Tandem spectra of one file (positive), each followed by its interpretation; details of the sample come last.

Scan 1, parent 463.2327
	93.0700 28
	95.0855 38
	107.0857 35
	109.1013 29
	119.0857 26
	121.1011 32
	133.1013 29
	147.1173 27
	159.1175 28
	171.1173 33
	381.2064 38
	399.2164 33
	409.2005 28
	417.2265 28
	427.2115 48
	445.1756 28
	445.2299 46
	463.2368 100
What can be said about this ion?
Fragments: 427.2115 C25H31O6+, 399.2164 C24H31O5+, 381.2064 C24H29O4+, 171.1173 C13H15+, 107.0857 C8H11+, 95.0855 C7H11+. Ion formula C25H35O8+; adduct and structure open. Confidence 0.99. Observed at 478 s.

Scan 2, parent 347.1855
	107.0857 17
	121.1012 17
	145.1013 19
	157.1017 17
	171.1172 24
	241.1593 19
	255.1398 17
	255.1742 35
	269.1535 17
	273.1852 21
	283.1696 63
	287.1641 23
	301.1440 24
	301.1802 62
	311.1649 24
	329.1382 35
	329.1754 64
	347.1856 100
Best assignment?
Fragment formulas: 329.1754 C20H25O4+, 301.1802 C19H25O3+, 283.1696 C19H23O2+. Ion formula C20H27O5+; adduct and structure open. Confidence 1.00. Observed at 479 s.

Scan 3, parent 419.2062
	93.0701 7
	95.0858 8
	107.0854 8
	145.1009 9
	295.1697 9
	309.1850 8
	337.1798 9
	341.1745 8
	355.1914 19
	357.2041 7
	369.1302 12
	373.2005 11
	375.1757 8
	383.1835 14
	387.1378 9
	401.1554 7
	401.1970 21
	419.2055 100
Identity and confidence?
Assigned ions: 401.1970 C23H29O6+, 373.2005 C22H29O5+, 355.1914 C22H27O4+, 337.1798 C22H25O3+. Ion formula C23H31O7+; adduct and structure open. Confidence 0.99. Observed at 479 s.

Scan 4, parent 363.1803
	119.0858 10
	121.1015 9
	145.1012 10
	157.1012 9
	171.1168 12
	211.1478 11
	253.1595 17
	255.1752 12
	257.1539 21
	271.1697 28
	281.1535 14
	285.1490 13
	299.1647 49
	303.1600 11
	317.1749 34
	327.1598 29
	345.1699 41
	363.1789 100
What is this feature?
Peaks explained: 345.1699 C20H25O5+, 327.1598 C20H23O4+, 317.1749 C19H25O4+, 299.1647 C19H23O3+. Ion formula C20H27O6+; adduct and structure open. Confidence 1.00. Observed at 480 s.

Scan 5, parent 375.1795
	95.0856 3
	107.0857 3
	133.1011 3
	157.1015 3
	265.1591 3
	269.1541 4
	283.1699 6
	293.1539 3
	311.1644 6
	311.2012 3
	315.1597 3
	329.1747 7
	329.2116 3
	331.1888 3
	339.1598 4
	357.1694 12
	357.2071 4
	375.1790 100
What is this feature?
Peaks explained: 357.1694 C21H25O5+, 329.1747 C20H25O4+, 311.1644 C20H23O3+, 283.1699 C19H23O2+. Ion formula C21H27O6+; adduct and structure open. Confidence 1.00. Observed at 483 s.

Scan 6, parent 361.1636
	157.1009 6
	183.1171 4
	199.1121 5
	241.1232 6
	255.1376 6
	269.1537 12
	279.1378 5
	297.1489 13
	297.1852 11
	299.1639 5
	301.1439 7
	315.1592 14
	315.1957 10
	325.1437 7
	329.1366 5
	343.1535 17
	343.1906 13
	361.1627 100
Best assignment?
Main product ions: 343.1535 C20H23O5+, 325.1437 C20H21O4+, 315.1592 C19H23O4+, 301.1439 C18H21O4+, 297.1489 C19H21O3+, 269.1537 C18H21O2+. Ion formula C20H25O6+; adduct and structure open. Confidence 1.00. Observed at 484 s.

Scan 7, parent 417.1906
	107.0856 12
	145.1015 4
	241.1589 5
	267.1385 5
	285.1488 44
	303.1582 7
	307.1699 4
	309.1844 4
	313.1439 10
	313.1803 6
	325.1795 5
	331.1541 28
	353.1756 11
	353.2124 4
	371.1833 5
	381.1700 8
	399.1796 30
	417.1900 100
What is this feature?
Assigned ions: 399.1796 C23H27O6+, 353.1756 C22H25O4+, 331.1541 C19H23O5+, 313.1439 C19H21O4+, 285.1488 C18H21O3+, 107.0856 C8H11+. Ion formula C23H29O7+; adduct and structure open. Confidence 0.99. Observed at 484 s.

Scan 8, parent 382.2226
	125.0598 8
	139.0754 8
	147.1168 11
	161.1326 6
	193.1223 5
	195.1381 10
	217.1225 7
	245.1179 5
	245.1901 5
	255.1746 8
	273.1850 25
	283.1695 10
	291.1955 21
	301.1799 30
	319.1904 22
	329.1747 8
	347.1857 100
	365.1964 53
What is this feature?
Fragment formulas: 365.1964 C20H29O6+, 347.1857 C20H27O5+, 319.1904 C19H27O4+, 301.1799 C19H25O3+, 291.1955 C18H27O3+, 273.1850 C18H25O2+. C20H32NO6+; most likely C20H28O6 as [M+NH4]+. No structure assigned. Confidence 0.99. Observed at 484 s.

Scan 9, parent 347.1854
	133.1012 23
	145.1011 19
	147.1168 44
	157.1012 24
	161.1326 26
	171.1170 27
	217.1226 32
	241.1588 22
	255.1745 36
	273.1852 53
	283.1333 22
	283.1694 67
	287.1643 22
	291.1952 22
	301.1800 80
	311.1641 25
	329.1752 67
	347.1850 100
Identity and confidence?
Fragment formulas: 329.1752 C20H25O4+, 301.1800 C19H25O3+, 283.1694 C19H23O2+, 273.1852 C18H25O2+, 255.1745 C18H23O+, 147.1168 C11H15+. Ion formula C20H27O5+; adduct and structure open. Confidence 1.00. Observed at 485 s.

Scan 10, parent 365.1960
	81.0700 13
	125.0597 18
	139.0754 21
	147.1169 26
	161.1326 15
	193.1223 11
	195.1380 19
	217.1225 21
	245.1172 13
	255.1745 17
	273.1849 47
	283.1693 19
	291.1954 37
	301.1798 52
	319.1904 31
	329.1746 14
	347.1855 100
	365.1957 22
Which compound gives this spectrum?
Peaks explained: 347.1855 C20H27O5+, 301.1798 C19H25O3+, 291.1954 C18H27O3+, 273.1849 C18H25O2+. Ion formula C20H29O6+; adduct and structure open. Confidence 1.00. Observed at 486 s.

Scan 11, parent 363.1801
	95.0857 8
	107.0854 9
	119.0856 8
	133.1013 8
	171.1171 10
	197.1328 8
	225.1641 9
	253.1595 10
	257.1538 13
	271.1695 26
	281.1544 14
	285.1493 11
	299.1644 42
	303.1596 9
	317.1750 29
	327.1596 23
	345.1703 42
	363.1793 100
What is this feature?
Fragments: 345.1703 C20H25O5+, 317.1750 C19H25O4+, 299.1644 C19H23O3+. C20H27O6+; most likely C20H26O6 as [M+H]+. No structure assigned. Confidence 0.92. Observed at 486 s.

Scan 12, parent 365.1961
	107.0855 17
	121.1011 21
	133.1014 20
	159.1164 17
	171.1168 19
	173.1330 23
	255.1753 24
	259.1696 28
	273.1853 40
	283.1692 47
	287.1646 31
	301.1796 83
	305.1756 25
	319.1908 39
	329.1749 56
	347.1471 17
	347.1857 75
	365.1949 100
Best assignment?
Fragment formulas: 347.1857 C20H27O5+, 329.1749 C20H25O4+, 301.1796 C19H25O3+, 283.1692 C19H23O2+. Ion formula C20H29O6+; adduct and structure open. Confidence 1.00. Observed at 492 s.

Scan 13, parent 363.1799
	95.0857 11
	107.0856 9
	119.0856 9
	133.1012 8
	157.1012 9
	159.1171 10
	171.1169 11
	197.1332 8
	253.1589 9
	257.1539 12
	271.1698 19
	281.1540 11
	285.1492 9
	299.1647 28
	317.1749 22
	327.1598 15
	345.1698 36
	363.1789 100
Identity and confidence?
Assigned ions: 345.1698 C20H25O5+, 299.1647 C19H23O3+. C20H27O6+; most likely C20H26O6 as [M+H]+. No structure assigned. Confidence 0.91. Observed at 492 s.

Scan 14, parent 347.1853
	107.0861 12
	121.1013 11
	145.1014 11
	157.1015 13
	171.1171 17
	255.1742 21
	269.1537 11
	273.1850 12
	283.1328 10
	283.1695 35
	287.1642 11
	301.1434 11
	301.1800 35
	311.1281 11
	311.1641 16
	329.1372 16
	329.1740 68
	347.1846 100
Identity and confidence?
Fragment formulas: 329.1740 C20H25O4+, 301.1800 C19H25O3+, 283.1695 C19H23O2+, 255.1742 C18H23O+. Ion formula C20H27O5+; adduct and structure open. Confidence 1.00. Observed at 497 s.

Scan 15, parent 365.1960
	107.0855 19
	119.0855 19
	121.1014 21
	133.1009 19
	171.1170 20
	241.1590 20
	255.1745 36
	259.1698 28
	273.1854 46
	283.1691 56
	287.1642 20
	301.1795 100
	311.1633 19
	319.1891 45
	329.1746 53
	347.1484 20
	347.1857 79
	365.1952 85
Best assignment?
Peaks explained: 347.1857 C20H27O5+, 329.1746 C20H25O4+, 301.1795 C19H25O3+, 283.1691 C19H23O2+. C20H29O6+; most likely C20H28O6 as [M+H]+. No structure assigned. Confidence 0.95. Observed at 498 s.

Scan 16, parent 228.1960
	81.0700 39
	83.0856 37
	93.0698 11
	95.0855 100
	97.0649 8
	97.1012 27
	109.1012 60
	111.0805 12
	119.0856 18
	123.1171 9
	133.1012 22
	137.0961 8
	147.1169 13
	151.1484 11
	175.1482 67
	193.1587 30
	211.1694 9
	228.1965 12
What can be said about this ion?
Ion formula C13H26NO2+; adduct and structure open. Class: Fatty Acyls. Confidence 1.00. Observed at 500 s.

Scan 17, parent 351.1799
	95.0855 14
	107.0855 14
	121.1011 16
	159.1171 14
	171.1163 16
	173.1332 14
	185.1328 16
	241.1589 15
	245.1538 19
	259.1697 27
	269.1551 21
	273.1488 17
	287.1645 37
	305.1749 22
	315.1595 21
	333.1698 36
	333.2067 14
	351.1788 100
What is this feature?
Main product ions: 333.1698 C19H25O5+, 305.1749 C18H25O4+, 287.1645 C18H23O3+, 259.1697 C17H23O2+. C19H27O6+; most likely C19H26O6 as [M+H]+. No structure assigned. Confidence 0.90. Observed at 500 s.

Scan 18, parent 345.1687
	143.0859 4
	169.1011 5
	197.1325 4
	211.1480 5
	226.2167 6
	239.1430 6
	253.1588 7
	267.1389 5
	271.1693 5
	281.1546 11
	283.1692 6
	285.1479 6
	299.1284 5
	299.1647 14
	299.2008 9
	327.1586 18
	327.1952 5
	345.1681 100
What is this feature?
Main product ions: 327.1586 C20H23O4+, 299.1647 C19H23O3+. Ion formula C20H25O5+; adduct and structure open. Confidence 1.00. Observed at 501 s.

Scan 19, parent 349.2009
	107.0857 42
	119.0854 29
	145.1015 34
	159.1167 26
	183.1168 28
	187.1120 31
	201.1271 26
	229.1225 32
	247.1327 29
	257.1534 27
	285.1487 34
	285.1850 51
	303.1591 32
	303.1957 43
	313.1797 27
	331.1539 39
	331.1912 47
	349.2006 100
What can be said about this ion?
Peaks explained: 331.1912 C20H27O4+, 303.1957 C19H27O3+, 285.1850 C19H25O2+. Ion formula C20H29O5+; adduct and structure open. Confidence 1.00. Observed at 503 s.

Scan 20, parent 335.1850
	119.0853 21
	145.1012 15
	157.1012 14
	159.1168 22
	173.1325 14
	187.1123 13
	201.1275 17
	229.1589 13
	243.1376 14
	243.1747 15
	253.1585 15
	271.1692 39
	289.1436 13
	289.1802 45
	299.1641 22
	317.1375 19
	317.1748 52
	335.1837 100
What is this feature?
Assigned ions: 317.1748 C19H25O4+, 289.1802 C18H25O3+. Ion formula C19H27O5+; adduct and structure open. Confidence 0.99. Observed at 506 s.

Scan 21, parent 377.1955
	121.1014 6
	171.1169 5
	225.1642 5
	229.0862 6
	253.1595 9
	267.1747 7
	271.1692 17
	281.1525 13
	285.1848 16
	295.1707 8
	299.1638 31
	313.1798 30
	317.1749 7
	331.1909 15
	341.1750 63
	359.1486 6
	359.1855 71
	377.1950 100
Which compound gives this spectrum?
C21H29O6+; most likely C21H28O6 as [M+H]+. No structure assigned. Confidence 0.85. Observed at 507 s.

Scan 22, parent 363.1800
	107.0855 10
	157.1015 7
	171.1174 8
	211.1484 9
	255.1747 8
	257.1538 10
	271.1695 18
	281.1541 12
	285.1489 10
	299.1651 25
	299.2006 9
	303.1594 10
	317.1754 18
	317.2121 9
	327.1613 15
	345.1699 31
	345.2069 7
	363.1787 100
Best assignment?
Fragment formulas: 345.1699 C20H25O5+, 317.1754 C19H25O4+, 299.1651 C19H23O3+, 271.1695 C18H23O2+. C20H27O6+; most likely C20H26O6 as [M+H]+. No structure assigned. Confidence 0.89. Observed at 511 s.

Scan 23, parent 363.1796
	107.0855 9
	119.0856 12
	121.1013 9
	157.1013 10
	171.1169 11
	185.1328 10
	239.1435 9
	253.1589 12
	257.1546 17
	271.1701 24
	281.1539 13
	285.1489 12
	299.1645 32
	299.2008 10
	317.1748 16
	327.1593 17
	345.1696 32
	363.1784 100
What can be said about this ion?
Peaks explained: 345.1696 C20H25O5+, 327.1593 C20H23O4+, 317.1748 C19H25O4+, 299.1645 C19H23O3+, 271.1701 C18H23O2+, 257.1546 C17H21O2+. C20H27O6+; most likely C20H26O6 as [M+H]+. No structure assigned. Confidence 0.89. Observed at 517 s.

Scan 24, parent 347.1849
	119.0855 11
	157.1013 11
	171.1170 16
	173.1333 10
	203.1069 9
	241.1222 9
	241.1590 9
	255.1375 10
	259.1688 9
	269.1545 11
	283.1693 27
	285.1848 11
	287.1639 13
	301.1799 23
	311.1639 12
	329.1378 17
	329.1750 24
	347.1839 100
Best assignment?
Main product ions: 329.1750 C20H25O4+, 283.1693 C19H23O2+. Ion formula C20H27O5+; adduct and structure open. Confidence 1.00. Observed at 517 s.

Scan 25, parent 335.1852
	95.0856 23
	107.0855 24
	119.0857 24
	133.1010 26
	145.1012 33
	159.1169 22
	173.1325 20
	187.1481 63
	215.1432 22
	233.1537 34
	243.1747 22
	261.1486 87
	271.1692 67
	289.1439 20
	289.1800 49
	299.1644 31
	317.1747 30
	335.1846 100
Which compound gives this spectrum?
Ion formula C19H27O5+; adduct and structure open. Confidence 0.99. Observed at 517 s.

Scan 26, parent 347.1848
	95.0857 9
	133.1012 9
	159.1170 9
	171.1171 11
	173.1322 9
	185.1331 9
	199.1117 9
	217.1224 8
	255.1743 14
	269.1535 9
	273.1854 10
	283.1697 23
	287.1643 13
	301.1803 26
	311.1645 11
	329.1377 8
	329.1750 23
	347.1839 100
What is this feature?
Fragment formulas: 329.1750 C20H25O4+, 301.1803 C19H25O3+, 283.1697 C19H23O2+, 255.1743 C18H23O+. Ion formula C20H27O5+; adduct and structure open. Confidence 0.98. Observed at 523 s.

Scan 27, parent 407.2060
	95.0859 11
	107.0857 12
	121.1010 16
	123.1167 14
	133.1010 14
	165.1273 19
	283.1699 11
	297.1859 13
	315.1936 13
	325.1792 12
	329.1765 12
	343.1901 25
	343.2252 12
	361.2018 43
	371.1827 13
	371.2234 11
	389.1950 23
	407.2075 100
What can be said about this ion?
Fragments: 361.2018 C21H29O5+, 343.1901 C21H27O4+. C22H31O7+; most likely C22H30O7 as [M+H]+. No structure assigned. Confidence 0.83. Observed at 525 s.
Chance of each structure for C22H30O7 [M+H]+: Laxiflorolide B, CC1CC(O)(C2CCC3C(C2)C(=O)C(O)C2C(C)(C)C4CC(=O)C32CO4)C(=O)O1 4%; COC1=C(C)C2(O)CC(=O)OC3CC4C(C)CC(O)C(=O)C4(C)C(C)(C1=O)C32C 4%; COC1=CC(C)C2CC3OC(O)C(O)C4C(C)=C(OC)C(=O)C(C2(C)C1=O)C34C 3%; other 89%

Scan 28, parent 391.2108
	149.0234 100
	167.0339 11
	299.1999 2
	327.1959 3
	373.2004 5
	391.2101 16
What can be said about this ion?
Fragments: 373.2004 C22H29O5+, 167.0339 C8H7O4+, 149.0234 C8H5O3+. Ion formula C22H31O6+; adduct and structure open. Confidence 1.00. Observed at 527 s.

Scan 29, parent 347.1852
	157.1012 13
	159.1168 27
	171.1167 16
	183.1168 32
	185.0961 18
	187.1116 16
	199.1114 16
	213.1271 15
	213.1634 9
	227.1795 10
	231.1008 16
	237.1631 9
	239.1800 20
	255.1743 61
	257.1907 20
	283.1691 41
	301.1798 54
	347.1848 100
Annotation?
Main product ions: 301.1798 C19H25O3+, 255.1743 C18H23O+. Ion formula C20H27O5+; adduct and structure open. Confidence 1.00. Observed at 548 s.

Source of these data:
Source given for the study: environmental samples
MS platform: Q Exactive
This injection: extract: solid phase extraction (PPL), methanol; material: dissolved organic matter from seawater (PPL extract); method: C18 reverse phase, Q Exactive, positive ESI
Dataset: Lab ETNP 2017 and 2018
Tags: DOM, marine metabolomes
Repository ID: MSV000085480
